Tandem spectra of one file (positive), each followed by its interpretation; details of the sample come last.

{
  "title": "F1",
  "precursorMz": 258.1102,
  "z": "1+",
  "peakList": [[86.0965, 147, "C5H12N+"], [98.9841, 146, "H4O4P+"], [104.1071, 490, "C5H14NO+ choline"], [124.0401, 128], [124.9996, 999, "C2H6O4P+"], [143.0100, 37], [166.0631, 47, "C5H13NO3P+ (*P(=O)([O-])OCC[N+](C)(C)C)"], [184.0726, 662, "C5H15NO4P+ phosphocholine head group"], [185.0765, 55], [258.1075, 69, "precursor"]]
}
Putatively Glycero-3-phosphocholine (C8H20NO6P, [M+H]+): C[N+](C)(C)CCOP(=O)([O-])OCC(O)CO. Belongs to Lipids and lipid-like molecules / Glycerophospholipids. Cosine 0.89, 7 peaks. Retention time: 16 s.

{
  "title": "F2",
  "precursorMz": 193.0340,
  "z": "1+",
  "peakList": [[68.9977, 495, "C3HO2+"], [87.0075, 167, "C3H3O3+"], [111.0073, 999, "C5H3O3+ (loss of CH6O4)"], [112.0104, 49], [115.0034, 59, "C4H3O4+ (loss of C2H6O3)"], [129.0182, 266, "C5H5O4+ (loss of CH2O2 + H2O)"], [139.0021, 667], [157.0137, 24]]
}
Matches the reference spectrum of Citric acid. Formula C6H8O7, ion [M+H]+, structure O=C(O)CC(O)(CC(=O)O)C(=O)O. (Organic acids and derivatives / Carboxylic acids and derivatives). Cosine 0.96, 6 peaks. Retention time: 19 s.

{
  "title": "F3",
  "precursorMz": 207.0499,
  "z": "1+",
  "peakList": [[68.9980, 346, "C3HO2+"], [87.0080, 83, "C3H3O3+"], [101.0234, 598, "C4H5O3+"], [111.0074, 999, "C5H3O3+ (loss of C2H8O4)"], [119.0333, 230], [125.0231, 75, "C6H5O3+ (loss of CH6O4)"], [129.0183, 346, "C5H5O4+ (loss of C2H6O3)"], [139.0024, 982], [143.0336, 423, "C6H7O4+ (loss of CH2O2 + H2O)"], [157.0132, 62, "C6H5O5+ (loss of CH6O2)"]]
}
Level 3: related to the [M+H]+ ion of Citric acid, O=C(O)CC(O)(CC(=O)O)C(=O)O, with +CH2 (+14.0157 Da). That gives C7H10O7 ([M+H]+). Treat the relationship as a lead only. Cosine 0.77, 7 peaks. Retention time: 27 s.

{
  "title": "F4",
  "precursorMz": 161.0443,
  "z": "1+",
  "peakList": [[68.9974, 999, "C3HO2+ (loss of C3H8O3)"], [87.0083, 137, "C3H3O3+ (loss of C3H6O2)"], [98.0957, 40], [101.0238, 609, "C4H5O3+ (loss of C2H4O2)"], [115.0542, 93], [117.0573, 62], [119.0336, 113, "C4H7O4+ (loss of C2H2O)"], [130.0653, 275], [132.0803, 140], [143.0735, 40]]
}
Likely formula C6H8O5 ([M+H]+, ion C6H9O5+). Retention time: 28 s.
Candidates for C6H8O5 [M+H]+, with the chance of each: 0.17 Dimethyl 2-oxosuccinate, COC(=O)CC(=O)C(=O)OC | 0.05 5-methoxy-3,5-dioxopentanoic acid, COC(=O)CC(=O)CC(=O)O | 0.04 3-O-acetyl 1-O-methyl propanedioate, COC(=O)CC(=O)OC(C)=O | 0.74 other

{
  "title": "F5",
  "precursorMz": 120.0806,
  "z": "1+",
  "peakList": [[77.0390, 277, "C6H5+ (loss of C2H5N)"], [91.0543, 427, "C7H7+ (loss of CH3N)"], [95.0492, 382], [102.0465, 80], [103.0543, 999, "C8H7+ (loss of NH3)"], [104.0568, 131], [105.0448, 789], [106.0475, 51], [118.0652, 117], [120.0801, 195, "precursor"]]
}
The ion is C8H10N+. Retention time: 32 s.

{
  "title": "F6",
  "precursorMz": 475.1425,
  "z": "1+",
  "peakList": [[129.0545, 46, "C6H9O3+"], [246.0578, 17], [259.0783, 13, "C9H16NaO7+"], [313.0893, 31, "C12H18NaO8+"], [347.0951, 131, "C12H20NaO10+"], [348.0980, 17], [385.0858, 17], [447.1465, 71, "C17H28NaO12+ (loss of CO)"], [448.1492, 12], [475.1423, 999, "precursor"]]
}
Likely formula C18H28O13 ([M+Na]+, ion C18H28NaO13+). Likely class: Organooxygen compounds. Retention time: 37 s.
Candidates for C18H28O13 [M+Na]+, with the chance of each: 0.24 CC1=C(OC2OC(CO)C(OC3OC(CO)C(O)C(O)C3O)C(O)C2O)C(=O)C(C)O1 | 0.14 CC1=C(OC2OC(COC3OC(CO)C(O)C(O)C3O)C(O)C(O)C2O)C(=O)C(C)O1 (in silico) | 0.62 other

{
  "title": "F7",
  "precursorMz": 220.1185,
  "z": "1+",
  "peakList": [[90.0556, 327, "C3H8NO2+"], [95.0485, 261, "C6H7O+"], [98.0229, 388, "C4H4NO2+"], [110.0713, 320], [113.0598, 124, "C6H9O2+"], [124.0762, 999, "C7H10NO+ (loss of C2H8O4)"], [142.0876, 276], [156.0773, 121], [184.0961, 261, "C9H14NO3+ (loss of 2 H2O)"], [202.1080, 208, "C9H16NO4+ (loss of H2O)"]]
}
[M+H]+ of C9H17NO5: pantothenic acid, CC(C)(CO)C(O)C(=O)NCCC(=O)O. Likely class: Organooxygen compounds. Retention time: 37 s.
Candidates for C9H17NO5 [M+H]+, with the chance of each: 0.92 pantothenic acid, CC(C)(CO)C(O)C(=O)NCCC(=O)O | 0.08 other

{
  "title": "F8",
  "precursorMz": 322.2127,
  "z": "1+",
  "peakList": [[117.0325, 49, "C8H5O+"], [129.1024, 48, "C6H13N2O+"], [129.1391, 43, "C7H17N2+"], [145.0276, 365, "C9H5O2+"], [149.0586, 64, "C9H9O2+"], [177.0545, 999, "C10H9O3+"], [178.0567, 80], [234.1128, 596, "C13H16NO3+ (loss of C4H12N2)"], [235.1158, 51], [305.1844, 47]]
}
Likely formula C17H27N3O3 ([M+H]+, ion C17H28N3O3+). Retention time: 45 s.
Candidates for C17H27N3O3 [M+H]+, with the chance of each: 0.18 COc1cc(C=CC(=O)NCCCNCCCCN)ccc1O (in silico) | 0.16 COc1cc(C=CC(=O)NCCCCNCCCN)ccc1O | 0.66 other

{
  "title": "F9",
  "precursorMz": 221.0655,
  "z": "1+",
  "peakList": [[68.9975, 381, "C3HO2+"], [83.0127, 83, "C4H3O2+"], [87.0072, 208, "C3H3O3+"], [111.0076, 851, "C5H3O3+"], [115.0386, 628, "C5H7O3+"], [129.0185, 999, "C5H5O4+ (loss of C3H8O3)"], [133.0490, 728, "C5H9O4+ (loss of C3H4O3)"], [139.0018, 975], [157.0132, 138, "C6H5O5+ (loss of C2H8O2)"], [157.0492, 975, "C7H9O4+ (loss of CH2O2 + H2O)"]]
}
Likely formula C8H12O7 ([M+H]+, ion C8H13O7+). Likely class: Carboxylic acids and derivatives. Retention time: 50 s.
Candidates for C8H12O7 [M+H]+, with the chance of each: 0.40 2-(2-ethoxy-2-oxoethyl)-2-hydroxybutanedioic acid, CCOC(=O)CC(O)(CC(=O)O)C(=O)O | 0.04 Citronensauredimethylester, COC(=O)CC(O)(CC(=O)OC)C(=O)O | 0.03 3-ethoxycarbonyl-3-hydroxypentanedioic acid, CCOC(=O)C(O)(CC(=O)O)CC(=O)O | 0.53 other

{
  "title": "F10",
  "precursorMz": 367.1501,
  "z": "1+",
  "peakList": [[130.0652, 253, "C9H8N+ indolylmethyl (quinolinium)"], [132.0806, 159, "C9H10N+"], [144.0804, 355, "C10H10N+"], [146.0597, 693, "C9H8NO+"], [156.0807, 302, "C11H10N+"], [188.0706, 999, "C11H10NO2+"], [218.0659, 161, "C8H12NO6+"], [229.0970, 317, "C13H13N2O2+"], [276.1227, 126, "C15H18NO4+ (loss of C2H5NO3)"], [332.1125, 267, "C17H18NO6+ (loss of H2O + NH3)"]]
}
Neutral formula C17H22N2O7 ([M+H]+); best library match 1-beta-D-Glucopyranosyl-L-tryptophan, SMILES NC(Cc1cn(C2OC(CO)C(O)C(O)C2O)c2ccccc12)C(=O)O. (Nucleosides, nucleotides, and analogues > Nucleoside and nucleotide analogues). Retention time: 51 s.

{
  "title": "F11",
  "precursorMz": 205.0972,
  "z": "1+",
  "peakList": [[115.0540, 194, "C9H7+ (loss of C2H6N2O2)"], [118.0650, 959, "C8H8N+ (*c1c[nH]c2ccccc12)"], [130.0651, 200, "C9H8N+ indolylmethyl (quinolinium)"], [132.0806, 310, "C9H10N+ (*Cc1c[nH]c2ccccc12)"], [142.0648, 256, "C10H8N+ (loss of CH5NO2)"], [143.0725, 513, "C10H9N+•"], [144.0803, 474, "C10H10N+ (loss of CH3NO2)"], [146.0599, 999, "C9H8NO+ (loss of C2H5NO)"], [159.0917, 160, "C10H11N2+ tryptophan immonium"], [170.0598, 187, "C11H8NO+ (loss of H2O + NH3)"]]
}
Neutral formula C11H12N2O2 ([M+H]+); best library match Tryptophan, SMILES C(N)(Cc1c[nH]c2ccccc12)C(=O)O. Class: Organoheterocyclic compounds > Indoles and derivatives. Retention time: 54 s.

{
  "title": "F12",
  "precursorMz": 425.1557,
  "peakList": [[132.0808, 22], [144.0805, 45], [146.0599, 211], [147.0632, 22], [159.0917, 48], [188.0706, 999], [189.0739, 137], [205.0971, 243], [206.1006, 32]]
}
Unknown. Retention time: 54 s.

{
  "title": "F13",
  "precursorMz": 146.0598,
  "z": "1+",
  "peakList": [[90.0470, 102, "C7H6+•"], [91.0542, 957, "C7H7+ (loss of C2HNO)"], [92.0572, 82], [115.0538, 264], [116.0593, 125], [117.0576, 999, "C8H7N+•"], [118.0644, 827, "C8H8N+ (loss of CO)"], [142.0642, 72], [143.0729, 487], [144.0795, 574]]
}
The ion is C9H8NO+. Likely class: Indoles and derivatives. Possibly formed in the source. Retention time: 56 s.

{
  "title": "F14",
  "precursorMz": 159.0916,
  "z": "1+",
  "peakList": [[115.0544, 899, "C9H7+ (loss of CH4N2)"], [116.0508, 152], [117.0565, 965, "C8H7N+•"], [130.0648, 999, "C9H8N+ (loss of CH3N)"], [131.0703, 114], [132.0809, 838, "C9H10N+ (loss of HCN)"], [140.0480, 110], [142.0637, 383], [143.0726, 155, "C10H9N+•"], [159.0901, 136, "precursor"]]
}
Likely formula C10H10N2 ([M+H]+, ion C10H11N2+). Likely class: Indoles and derivatives. Retention time: 57 s.
Candidates for C10H10N2 [M+H]+, with the chance of each: 0.39 1,2,3,4-tetrahydropyrrolo[2,3-b]indole, c1ccc2c3c([nH]c2c1)NCC3 | 0.10 3-(aziridin-2-yl)-1H-indole, c1ccc2c(C3CN3)c[nH]c2c1 | 0.06 2-(1H-indol-3-yl)ethanimine, N=CCc1c[nH]c2ccccc12 | 0.45 other

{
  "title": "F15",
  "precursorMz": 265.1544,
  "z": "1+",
  "peakList": [[117.0334, 179, "C8H5O+"], [120.0812, 20], [134.0371, 32], [135.0460, 21], [137.0602, 33], [145.0281, 941, "C9H5O2+"], [146.0310, 101], [149.0598, 192, "C9H9O2+ (*C=Cc1ccc(O)c(OC)c1)"], [177.0545, 999, "C10H9O3+ feruloyl acylium"], [178.0575, 87]]
}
Level 2: Feruloylputrescine | C14H20N2O3 | [M+H]+ | COc1cc(C=CC(=O)NCCCCN)ccc1O No standard was run, so an isomer is possible. Class: Cinnamic acids and derivatives. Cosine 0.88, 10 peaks. Retention time: 63 s.

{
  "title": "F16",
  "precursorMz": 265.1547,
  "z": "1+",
  "peakList": [[89.0385, 22, "C7H5+"], [117.0337, 229, "C8H5O+"], [134.0359, 28], [145.0284, 927, "C9H5O2+"], [146.0319, 71], [149.0595, 212, "C9H9O2+ (*C=Cc1ccc(O)c(OC)c1)"], [177.0547, 999, "C10H9O3+ feruloyl acylium"], [178.0578, 86]]
}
Neutral formula C14H20N2O3 ([M+H]+); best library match Feruloylputrescine, SMILES COc1cc(C=CC(=O)NCCCCN)ccc1O. (Phenylpropanoids and polyketides > Cinnamic acids and derivatives). Retention time: 64 s.

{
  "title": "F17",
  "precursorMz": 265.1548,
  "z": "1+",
  "peakList": [[89.0392, 33, "C7H5+"], [117.0335, 237, "C8H5O+"], [134.0363, 34], [145.0283, 973, "C9H5O2+"], [146.0318, 71], [149.0597, 211, "C9H9O2+ (*C=Cc1ccc(O)c(OC)c1)"], [150.0627, 23], [177.0546, 999, "C10H9O3+ feruloyl acylium"], [178.0581, 88]]
}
Putatively Feruloylputrescine (C14H20N2O3, [M+H]+): COc1cc(C=CC(=O)NCCCCN)ccc1O Isomers are not excluded. Belongs to Phenylpropanoids and polyketides > Cinnamic acids and derivatives. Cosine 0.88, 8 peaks. Retention time: 65 s.

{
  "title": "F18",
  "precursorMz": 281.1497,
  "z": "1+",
  "peakList": [[110.0711, 73], [120.0807, 145, "C8H10N+"], [133.0280, 811, "C8H5O2+"], [147.0447, 70, "C9H7O2+"], [151.0387, 130, "C8H7O3+"], [161.0233, 796], [165.0537, 90, "C9H9O3+"], [175.0408, 68], [193.0494, 999, "C10H9O4+ (loss of C4H12N2)"], [194.0527, 81]]
}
Likely formula C14H20N2O4 ([M+H]+, ion C14H21N2O4+). Retention time: 69 s.
Candidates for C14H20N2O4 [M+H]+, with the chance of each: 0.18 COc1cc(C=CC(=O)NCCCCN)cc(O)c1O (in silico) | 0.82 other

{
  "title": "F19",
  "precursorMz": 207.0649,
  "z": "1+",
  "peakList": [[91.0542, 121, "C7H7+"], [110.0714, 134], [115.0538, 301, "C9H7+ (loss of C2H4O4)"], [117.0689, 198, "C9H9+ (loss of C2H2O4)"], [133.0638, 120, "C9H9O+ (loss of C2H2O3)"], [143.0499, 320, "C10H7O+ (loss of CH2O2 + H2O)"], [145.0641, 229, "C10H9O+ (loss of CH2O3)"], [147.0444, 999, "C9H7O2+ (loss of C2H4O2)"], [161.0592, 255, "C10H9O2+ (loss of CH2O2)"], [164.0457, 126, "C9H8O3+•"]]
}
The ion is C11H11O4+. Retention time: 78 s.

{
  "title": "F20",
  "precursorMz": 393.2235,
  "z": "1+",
  "peakList": [[127.0401, 155], [150.0910, 533, "C9H12NO+"], [182.1169, 157, "C10H16NO2+"], [198.1133, 485], [216.1237, 999, "C10H18NO4+"], [230.1387, 414, "C11H20NO4+"], [309.1786, 775], [310.1839, 160], [339.1934, 295], [357.2013, 300, "C17H29N2O6+ (loss of 2 H2O)"]]
}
Likely formula C17H32N2O8 ([M+H]+, ion C17H33N2O8+). Likely class: Carboxylic acids and derivatives. Retention time: 79 s.

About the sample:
Source given for the study: food metagenome
MS platform: maXis
Preparation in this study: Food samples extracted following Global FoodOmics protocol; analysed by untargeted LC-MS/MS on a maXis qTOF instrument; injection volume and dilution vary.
Material: Frederick (purple) passion fruit
Method: dilution 1x
Title: GFOP - subsets - Qemistree
MassIVE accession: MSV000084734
